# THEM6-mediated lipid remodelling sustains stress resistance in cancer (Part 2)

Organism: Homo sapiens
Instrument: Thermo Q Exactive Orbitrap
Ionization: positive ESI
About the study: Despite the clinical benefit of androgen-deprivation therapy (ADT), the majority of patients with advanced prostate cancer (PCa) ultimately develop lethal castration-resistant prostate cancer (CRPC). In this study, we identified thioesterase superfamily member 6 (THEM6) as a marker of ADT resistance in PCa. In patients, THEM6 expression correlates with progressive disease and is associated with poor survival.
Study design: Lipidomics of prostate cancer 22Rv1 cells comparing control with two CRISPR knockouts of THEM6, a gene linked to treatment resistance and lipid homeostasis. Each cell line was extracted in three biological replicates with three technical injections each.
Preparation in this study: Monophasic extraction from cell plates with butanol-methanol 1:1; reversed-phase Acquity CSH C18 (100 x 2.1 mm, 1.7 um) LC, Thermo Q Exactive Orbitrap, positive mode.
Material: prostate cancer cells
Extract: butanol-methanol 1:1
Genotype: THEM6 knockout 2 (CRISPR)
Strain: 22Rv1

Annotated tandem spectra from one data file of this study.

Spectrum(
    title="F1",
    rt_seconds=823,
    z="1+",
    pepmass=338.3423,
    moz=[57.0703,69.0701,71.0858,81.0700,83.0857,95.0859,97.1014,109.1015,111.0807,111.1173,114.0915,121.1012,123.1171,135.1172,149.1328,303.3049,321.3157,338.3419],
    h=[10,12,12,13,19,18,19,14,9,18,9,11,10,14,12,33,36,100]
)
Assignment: FA 22:1 amide, C22H43NO, [M+H]+ (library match). Compound class: fatty acid amide.
Assigned peaks: 57.0703 = C4H9+; 69.0701 = C5H9+; 71.0858 = C5H11+; 81.0700 = C6H9+; 83.0857 = C6H11+; 95.0859 = C7H11+; 97.1014 = C7H13+; 109.1015 = C8H13+; 111.0807 = C7H11O+; 111.1173 = C8H15+; 114.0915 = C6H12NO+; 121.1012 = C9H13+; 123.1171 = C9H15+; 135.1172 = C10H15+; 149.1328 = C11H17+; 303.3049 = C22H39+ (H2O + NH3 lost); 321.3157 = C22H41O+ (NH3 lost); 338.3419 = C22H44NO+ (precursor)

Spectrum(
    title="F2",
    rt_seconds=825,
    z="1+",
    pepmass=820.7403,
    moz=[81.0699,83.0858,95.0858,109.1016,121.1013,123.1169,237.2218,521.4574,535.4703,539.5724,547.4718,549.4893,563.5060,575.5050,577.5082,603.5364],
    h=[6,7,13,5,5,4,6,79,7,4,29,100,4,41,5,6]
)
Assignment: triacylglycerol; TG 48:2; C51H94O6; [M+NH4]+.
Assigned peaks: 81.0699 = C6H9+; 83.0858 = C6H11+; 95.0858 = C7H11+; 109.1016 = C8H13+; 121.1013 = C9H13+; 123.1169 = C9H15+; 237.2218 = C16H29O+; 521.4574 = C33H61O4+; 547.4718 = C35H63O4+; 549.4893 = C35H65O4+; 563.5060 = C36H67O4+; 575.5050 = C37H67O4+; 603.5364 = C39H71O4+

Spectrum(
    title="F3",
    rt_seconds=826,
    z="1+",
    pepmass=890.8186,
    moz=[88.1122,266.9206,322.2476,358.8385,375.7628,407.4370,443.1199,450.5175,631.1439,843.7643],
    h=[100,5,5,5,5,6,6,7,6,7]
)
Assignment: Composition C56H108NO6+; not identified further.

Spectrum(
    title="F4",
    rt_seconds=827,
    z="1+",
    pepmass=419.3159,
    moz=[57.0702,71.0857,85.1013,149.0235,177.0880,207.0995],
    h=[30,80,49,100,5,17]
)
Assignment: Formula C26H42O4 ([M+H]+), rings plus double bonds: 6. No structure assigned.
Assigned peaks: 57.0702 = C4H9+; 71.0857 = C5H11+; 85.1013 = C6H13+; 149.0235 = C8H5O3+

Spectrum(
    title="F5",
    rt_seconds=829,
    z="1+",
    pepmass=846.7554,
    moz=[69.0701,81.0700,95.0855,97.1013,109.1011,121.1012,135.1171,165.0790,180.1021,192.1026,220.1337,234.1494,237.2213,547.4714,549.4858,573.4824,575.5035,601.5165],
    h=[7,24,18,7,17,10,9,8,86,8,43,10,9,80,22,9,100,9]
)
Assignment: Composition C53H100NO6+; not identified further. Likely class: Glycerolipids.
Assigned peaks: 69.0701 = C5H9+; 81.0700 = C6H9+; 95.0855 = C7H11+; 97.1013 = C7H13+; 109.1011 = C8H13+; 121.1012 = C9H13+; 135.1171 = C10H15+; 180.1021 = C10H14NO2+; 192.1026 = C11H14NO2+; 220.1337 = C13H18NO2+; 234.1494 = C14H20NO2+; 237.2213 = C16H29O+; 547.4714 = C35H63O4+; 575.5035 = C37H67O4+

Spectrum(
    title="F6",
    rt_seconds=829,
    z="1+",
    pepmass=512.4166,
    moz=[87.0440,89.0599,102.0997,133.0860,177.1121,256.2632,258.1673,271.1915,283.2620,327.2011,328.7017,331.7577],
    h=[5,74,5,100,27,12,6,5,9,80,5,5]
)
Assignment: Likely formula C26H54O8 ([M+NH4]+, ion C26H58NO8+). Likely class: Organooxygen compounds.
Assigned peaks: 87.0440 = C4H7O2+; 89.0599 = C4H9O2+; 133.0860 = C6H13O3+; 177.1121 = C8H17O4+; 256.2632 = C16H34NO+; 271.1915 = C15H27O4+; 327.2011 = C14H31O8+
Structure candidates for C26H54O8 [M+NH4]+, most likely first: Dodecylheptaglycol, CCCCCCCCCCCCOCCOCCOCCOCCOCCOCCOCCO 0.30; CCCCCCCCCCC(C)OCCOCCOCCOCCOCCOCCOCCO (in silico) 0.05; other 0.65

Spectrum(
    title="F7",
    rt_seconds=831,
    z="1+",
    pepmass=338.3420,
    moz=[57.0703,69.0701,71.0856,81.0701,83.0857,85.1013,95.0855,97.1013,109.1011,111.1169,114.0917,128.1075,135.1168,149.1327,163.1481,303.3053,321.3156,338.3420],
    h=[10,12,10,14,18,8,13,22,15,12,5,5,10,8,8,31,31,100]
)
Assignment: Lipid FA 22:1 amide (C22H43NO, [M+H]+), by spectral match.
Assigned peaks: 57.0703 = C4H9+; 69.0701 = C5H9+; 71.0856 = C5H11+; 81.0701 = C6H9+; 83.0857 = C6H11+; 85.1013 = C6H13+; 95.0855 = C7H11+; 97.1013 = C7H13+; 109.1011 = C8H13+; 111.1169 = C8H15+; 114.0917 = C6H12NO+; 128.1075 = C7H14NO+; 135.1168 = C10H15+; 149.1327 = C11H17+; 163.1481 = C12H19+; 303.3053 = C22H39+ (H2O + NH3 lost); 321.3156 = C22H41O+ (NH3 lost); 338.3420 = C22H44NO+ (precursor)

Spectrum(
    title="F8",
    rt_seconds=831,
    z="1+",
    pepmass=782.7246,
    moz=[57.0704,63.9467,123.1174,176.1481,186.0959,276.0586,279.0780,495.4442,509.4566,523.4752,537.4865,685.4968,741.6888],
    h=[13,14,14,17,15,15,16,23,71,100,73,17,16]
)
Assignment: triacylglycerol; TG 45:0; C48H92O6; [M+NH4]+.
Assigned peaks: 57.0704 = C4H9+; 123.1174 = C9H15+; 509.4566 = C32H61O4+; 537.4865 = C34H65O4+

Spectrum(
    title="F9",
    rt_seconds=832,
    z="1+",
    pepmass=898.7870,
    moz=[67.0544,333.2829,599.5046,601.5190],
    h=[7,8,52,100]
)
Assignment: Ion formula probably C57H104NO6+.
Assigned peaks: 67.0544 = C5H7+; 599.5046 = C39H67O4+; 601.5190 = C39H69O4+

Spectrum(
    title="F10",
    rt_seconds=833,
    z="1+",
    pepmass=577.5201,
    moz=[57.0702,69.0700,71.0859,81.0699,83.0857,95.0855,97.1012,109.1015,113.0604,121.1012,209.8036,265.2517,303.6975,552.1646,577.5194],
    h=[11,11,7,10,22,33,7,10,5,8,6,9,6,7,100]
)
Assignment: Composition C37H69O4+; not identified further. Likely class: Glycerolipids.
Assigned peaks: 57.0702 = C4H9+; 69.0700 = C5H9+; 71.0859 = C5H11+; 81.0699 = C6H9+; 83.0857 = C6H11+; 95.0855 = C7H11+; 97.1012 = C7H13+; 109.1015 = C8H13+; 113.0604 = C6H9O2+; 121.1012 = C9H13+; 577.5194 = C37H69O4+ (precursor)

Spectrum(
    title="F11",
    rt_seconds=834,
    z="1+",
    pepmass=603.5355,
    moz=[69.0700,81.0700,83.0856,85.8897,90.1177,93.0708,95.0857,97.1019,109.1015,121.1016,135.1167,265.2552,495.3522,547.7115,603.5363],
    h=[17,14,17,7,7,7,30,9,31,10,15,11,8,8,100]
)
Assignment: Likely formula C39H72O5 ([M+H-H2O]+, ion C39H71O4+). Likely class: Glycerolipids.
Assigned peaks: 69.0700 = C5H9+; 81.0700 = C6H9+; 83.0856 = C6H11+; 93.0708 = C7H9+; 95.0857 = C7H11+; 97.1019 = C7H13+; 109.1015 = C8H13+; 121.1016 = C9H13+; 135.1167 = C10H15+; 603.5363 = C39H71O4+ (precursor)

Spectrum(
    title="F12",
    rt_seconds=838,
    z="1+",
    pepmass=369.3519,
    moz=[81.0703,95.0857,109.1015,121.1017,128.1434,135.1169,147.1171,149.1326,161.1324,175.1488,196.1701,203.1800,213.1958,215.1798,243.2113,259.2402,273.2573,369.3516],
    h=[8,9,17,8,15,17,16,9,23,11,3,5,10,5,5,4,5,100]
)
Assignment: Composition C27H45+; not identified further. Likely class: Steroids and steroid derivatives.
Assigned peaks: 81.0703 = C6H9+; 95.0857 = C7H11+; 109.1015 = C8H13+; 121.1017 = C9H13+; 135.1169 = C10H15+; 147.1171 = C11H15+; 149.1326 = C11H17+; 161.1324 = C12H17+; 175.1488 = C13H19+; 203.1800 = C15H23+; 215.1798 = C16H23+; 243.2113 = C18H27+; 273.2573 = C20H33+ (C7H12 lost); 369.3516 = C27H45+ (precursor)

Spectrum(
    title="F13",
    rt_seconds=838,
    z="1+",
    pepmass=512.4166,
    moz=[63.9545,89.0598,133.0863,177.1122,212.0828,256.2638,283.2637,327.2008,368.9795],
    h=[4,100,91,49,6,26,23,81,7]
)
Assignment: Composition C26H58NO8+; not identified further. Likely class: Organooxygen compounds.
Assigned peaks: 89.0598 = C4H9O2+; 133.0863 = C6H13O3+; 177.1122 = C8H17O4+; 256.2638 = C16H34NO+; 327.2008 = C14H31O8+

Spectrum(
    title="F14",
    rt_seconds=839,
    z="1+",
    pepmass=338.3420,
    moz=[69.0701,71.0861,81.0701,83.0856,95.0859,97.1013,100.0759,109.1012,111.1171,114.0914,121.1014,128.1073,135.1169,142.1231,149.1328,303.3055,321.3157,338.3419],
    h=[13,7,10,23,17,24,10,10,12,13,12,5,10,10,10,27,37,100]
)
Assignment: FA 22:1 amide, C22H43NO, [M+H]+ (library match). Double-bond position and branching are not determined. Compound class: fatty acid amide.
Assigned peaks: 69.0701 = C5H9+; 71.0861 = C5H11+; 81.0701 = C6H9+; 83.0856 = C6H11+; 95.0859 = C7H11+; 97.1013 = C7H13+; 100.0759 = C5H10NO+; 109.1012 = C8H13+; 111.1171 = C8H15+; 114.0914 = C6H12NO+; 121.1014 = C9H13+; 128.1073 = C7H14NO+; 135.1169 = C10H15+; 142.1231 = C8H16NO+; 149.1328 = C11H17+; 303.3055 = C22H39+ (H2O + NH3 lost); 321.3157 = C22H41O+ (NH3 lost); 338.3419 = C22H44NO+ (precursor)

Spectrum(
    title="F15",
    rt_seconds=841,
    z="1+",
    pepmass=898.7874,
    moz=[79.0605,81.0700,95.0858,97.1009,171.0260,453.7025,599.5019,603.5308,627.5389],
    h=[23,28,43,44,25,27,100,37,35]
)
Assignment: Likely formula C57H100O6 ([M+NH4]+, ion C57H104NO6+). Likely class: Glycerolipids.
Assigned peaks: 81.0700 = C6H9+; 95.0858 = C7H11+; 97.1009 = C7H13+; 599.5019 = C39H67O4+

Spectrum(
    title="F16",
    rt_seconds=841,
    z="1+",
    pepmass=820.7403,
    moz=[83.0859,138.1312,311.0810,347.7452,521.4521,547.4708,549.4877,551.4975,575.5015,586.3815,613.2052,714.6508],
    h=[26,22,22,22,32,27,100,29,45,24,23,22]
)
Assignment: Level 3: TG 48:2 | C51H94O6 | [M+NH4]+.
Assigned peaks: 83.0859 = C6H11+; 547.4708 = C35H63O4+; 549.4877 = C35H65O4+; 714.6508 = C47H86O4+•

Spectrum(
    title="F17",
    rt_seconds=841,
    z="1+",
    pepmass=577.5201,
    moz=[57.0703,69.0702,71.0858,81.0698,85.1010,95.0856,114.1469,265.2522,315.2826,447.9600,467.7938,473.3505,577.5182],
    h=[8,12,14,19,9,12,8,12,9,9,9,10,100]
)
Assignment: Composition C37H69O4+; not identified further. Likely class: Glycerolipids.
Assigned peaks: 57.0703 = C4H9+; 69.0702 = C5H9+; 71.0858 = C5H11+; 81.0698 = C6H9+; 85.1010 = C6H13+; 95.0856 = C7H11+; 265.2522 = C18H33O+; 577.5182 = C37H69O4+ (precursor)

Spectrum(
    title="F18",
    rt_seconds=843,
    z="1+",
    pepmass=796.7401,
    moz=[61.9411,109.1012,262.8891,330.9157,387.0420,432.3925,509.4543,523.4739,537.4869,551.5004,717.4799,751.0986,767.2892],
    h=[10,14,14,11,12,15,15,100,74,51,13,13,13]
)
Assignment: Level 3: TG 46:0 | C49H94O6 | [M+NH4]+. Only the total of carbons and double bonds is known.
Assigned peaks: 109.1012 = C8H13+; 523.4739 = C33H63O4+; 537.4869 = C34H65O4+

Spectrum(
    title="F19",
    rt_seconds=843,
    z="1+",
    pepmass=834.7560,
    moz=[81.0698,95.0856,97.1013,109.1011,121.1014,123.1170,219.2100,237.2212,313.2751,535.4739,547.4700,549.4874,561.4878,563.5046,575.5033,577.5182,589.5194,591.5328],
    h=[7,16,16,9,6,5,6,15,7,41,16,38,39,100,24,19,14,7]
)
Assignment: Level 3: TG 49:2 | C52H96O6 | [M+NH4]+.
Assigned peaks: 81.0698 = C6H9+; 95.0856 = C7H11+; 97.1013 = C7H13+; 109.1011 = C8H13+; 121.1014 = C9H13+; 123.1170 = C9H15+; 237.2212 = C16H29O+; 313.2751 = C19H37O3+; 535.4739 = C34H63O4+; 549.4874 = C35H65O4+; 561.4878 = C36H65O4+; 563.5046 = C36H67O4+; 575.5033 = C37H67O4+; 577.5182 = C37H69O4+; 589.5194 = C38H69O4+

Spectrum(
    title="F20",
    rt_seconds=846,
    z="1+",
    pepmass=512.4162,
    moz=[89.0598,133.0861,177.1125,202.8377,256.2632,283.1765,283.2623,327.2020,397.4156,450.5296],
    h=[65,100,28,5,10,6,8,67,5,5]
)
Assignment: Likely formula C26H54O8 ([M+NH4]+, ion C26H58NO8+). Likely class: Organooxygen compounds.
Assigned peaks: 89.0598 = C4H9O2+; 133.0861 = C6H13O3+; 177.1125 = C8H17O4+; 256.2632 = C16H34NO+; 283.1765 = C12H27O7+; 327.2020 = C14H31O8+
Structure candidates for C26H54O8 [M+NH4]+, most likely first: Dodecylheptaglycol, CCCCCCCCCCCCOCCOCCOCCOCCOCCOCCOCCO 0.30; CCCCCCCCCCC(C)OCCOCCOCCOCCOCCOCCOCCO (in silico) 0.05; other 0.65

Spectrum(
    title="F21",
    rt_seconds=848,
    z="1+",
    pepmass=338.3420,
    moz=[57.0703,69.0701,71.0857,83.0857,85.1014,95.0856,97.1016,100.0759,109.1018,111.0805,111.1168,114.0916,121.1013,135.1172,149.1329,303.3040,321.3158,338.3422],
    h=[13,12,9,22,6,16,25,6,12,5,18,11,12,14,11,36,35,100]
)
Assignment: [M+H]+ of FA 22:1 amide, C22H43NO; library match, given at the level the spectrum supports.
Assigned peaks: 57.0703 = C4H9+; 69.0701 = C5H9+; 71.0857 = C5H11+; 83.0857 = C6H11+; 85.1014 = C6H13+; 95.0856 = C7H11+; 97.1016 = C7H13+; 100.0759 = C5H10NO+; 109.1018 = C8H13+; 111.0805 = C7H11O+; 111.1168 = C8H15+; 114.0916 = C6H12NO+; 121.1013 = C9H13+; 135.1172 = C10H15+; 149.1329 = C11H17+; 303.3040 = C22H39+ (H2O + NH3 lost); 321.3158 = C22H41O+ (NH3 lost); 338.3422 = C22H44NO+ (precursor)

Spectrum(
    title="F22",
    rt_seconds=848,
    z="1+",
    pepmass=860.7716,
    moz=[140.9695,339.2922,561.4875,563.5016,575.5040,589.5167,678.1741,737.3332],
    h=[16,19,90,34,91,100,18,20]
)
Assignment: [M+NH4]+ of TG 51:3, C54H98O6 (rule-based lipid annotation). Only the total of carbons and double bonds is known.
Assigned peaks: 339.2922 = C24H37N+•; 561.4875 = C36H65O4+; 575.5040 = C37H67O4+

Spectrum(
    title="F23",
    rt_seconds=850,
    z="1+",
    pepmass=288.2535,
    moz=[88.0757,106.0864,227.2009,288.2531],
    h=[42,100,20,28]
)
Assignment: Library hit: Lauryl diethanolamide; C16H33NO3; [M+H]+; C(CO)N(CCO)C(=O)CCCCCCCCCCC. Branching and double-bond position are not determined by this spectrum.
Assigned peaks: 88.0757 = C4H10NO+; 106.0864 = C4H12NO2+; 227.2009 = C14H27O2+ (C2H7NO lost); 288.2531 = C16H34NO3+ (precursor)

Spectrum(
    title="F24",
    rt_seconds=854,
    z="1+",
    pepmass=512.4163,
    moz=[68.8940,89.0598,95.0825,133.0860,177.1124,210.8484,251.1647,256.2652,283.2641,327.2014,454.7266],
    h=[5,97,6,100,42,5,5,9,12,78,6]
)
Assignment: Likely formula C26H54O8 ([M+NH4]+, ion C26H58NO8+). Likely class: Organooxygen compounds.
Assigned peaks: 89.0598 = C4H9O2+; 133.0860 = C6H13O3+; 177.1124 = C8H17O4+; 251.1647 = C15H23O3+; 327.2014 = C14H31O8+
Structure candidates for C26H54O8 [M+NH4]+, most likely first: Dodecylheptaglycol, CCCCCCCCCCCCOCCOCCOCCOCCOCCOCCOCCO 0.30; CCCCCCCCCCC(C)OCCOCCOCCOCCOCCOCCOCCO (in silico) 0.05; other 0.65

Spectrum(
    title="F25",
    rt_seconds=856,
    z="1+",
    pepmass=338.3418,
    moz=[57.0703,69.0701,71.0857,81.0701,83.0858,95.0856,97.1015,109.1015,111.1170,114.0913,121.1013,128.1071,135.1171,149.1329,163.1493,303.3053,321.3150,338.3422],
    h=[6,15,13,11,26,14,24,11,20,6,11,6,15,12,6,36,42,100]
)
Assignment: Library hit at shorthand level: FA 22:1 amide | C22H43NO | [M+H]+.
Assigned peaks: 57.0703 = C4H9+; 69.0701 = C5H9+; 71.0857 = C5H11+; 81.0701 = C6H9+; 83.0858 = C6H11+; 95.0856 = C7H11+; 97.1015 = C7H13+; 109.1015 = C8H13+; 111.1170 = C8H15+; 114.0913 = C6H12NO+; 121.1013 = C9H13+; 128.1071 = C7H14NO+; 135.1171 = C10H15+; 149.1329 = C11H17+; 163.1493 = C12H19+; 303.3053 = C22H39+ (H2O + NH3 lost); 321.3150 = C22H41O+ (NH3 lost); 338.3422 = C22H44NO+ (precursor)

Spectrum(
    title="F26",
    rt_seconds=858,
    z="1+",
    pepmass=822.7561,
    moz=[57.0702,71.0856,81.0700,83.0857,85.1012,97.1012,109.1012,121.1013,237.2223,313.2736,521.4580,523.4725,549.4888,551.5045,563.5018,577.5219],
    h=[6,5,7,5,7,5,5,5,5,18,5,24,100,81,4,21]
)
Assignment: Level 3: TG 48:1 | C51H96O6 | [M+NH4]+.
Assigned peaks: 57.0702 = C4H9+; 71.0856 = C5H11+; 81.0700 = C6H9+; 83.0857 = C6H11+; 85.1012 = C6H13+; 97.1012 = C7H13+; 109.1012 = C8H13+; 121.1013 = C9H13+; 237.2223 = C16H29O+; 313.2736 = C19H37O3+; 521.4580 = C33H61O4+; 523.4725 = C33H63O4+; 549.4888 = C35H65O4+; 551.5045 = C35H67O4+; 577.5219 = C37H69O4+

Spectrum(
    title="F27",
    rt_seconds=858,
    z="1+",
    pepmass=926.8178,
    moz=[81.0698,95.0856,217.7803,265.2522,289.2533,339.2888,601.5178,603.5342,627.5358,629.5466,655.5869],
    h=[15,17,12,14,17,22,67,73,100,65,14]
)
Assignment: triacylglycerol; TG 56:5; C59H104O6; [M+NH4]+.
Assigned peaks: 81.0698 = C6H9+; 95.0856 = C7H11+; 265.2522 = C18H33O+; 289.2533 = C20H33O+; 339.2888 = C21H39O3+; 601.5178 = C39H69O4+; 603.5342 = C39H71O4+; 627.5358 = C41H71O4+; 655.5869 = C40H79O6+

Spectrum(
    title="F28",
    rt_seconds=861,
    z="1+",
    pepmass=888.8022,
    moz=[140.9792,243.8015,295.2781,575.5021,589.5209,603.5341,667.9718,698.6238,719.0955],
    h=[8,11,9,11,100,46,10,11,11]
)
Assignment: triacylglycerol; TG 53:3; C56H102O6; [M+NH4]+.
Assigned peaks: 575.5021 = C37H67O4+; 589.5209 = C38H69O4+; 603.5341 = C39H71O4+; 698.6238 = C46H82O4+•

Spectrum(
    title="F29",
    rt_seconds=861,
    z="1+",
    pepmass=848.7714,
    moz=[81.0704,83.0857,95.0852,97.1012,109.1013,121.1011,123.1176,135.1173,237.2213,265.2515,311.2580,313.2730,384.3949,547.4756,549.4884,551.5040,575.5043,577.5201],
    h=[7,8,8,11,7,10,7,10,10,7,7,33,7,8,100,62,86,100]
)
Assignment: [M+NH4]+ of TG 50:2, C53H98O6 (rule-based lipid annotation).
Assigned peaks: 81.0704 = C6H9+; 83.0857 = C6H11+; 95.0852 = C7H11+; 97.1012 = C7H13+; 109.1013 = C8H13+; 121.1011 = C9H13+; 123.1176 = C9H15+; 135.1173 = C10H15+; 237.2213 = C16H29O+; 311.2580 = C19H35O3+; 313.2730 = C19H37O3+; 549.4884 = C35H65O4+; 551.5040 = C35H67O4+; 575.5043 = C37H67O4+; 577.5201 = C37H69O4+
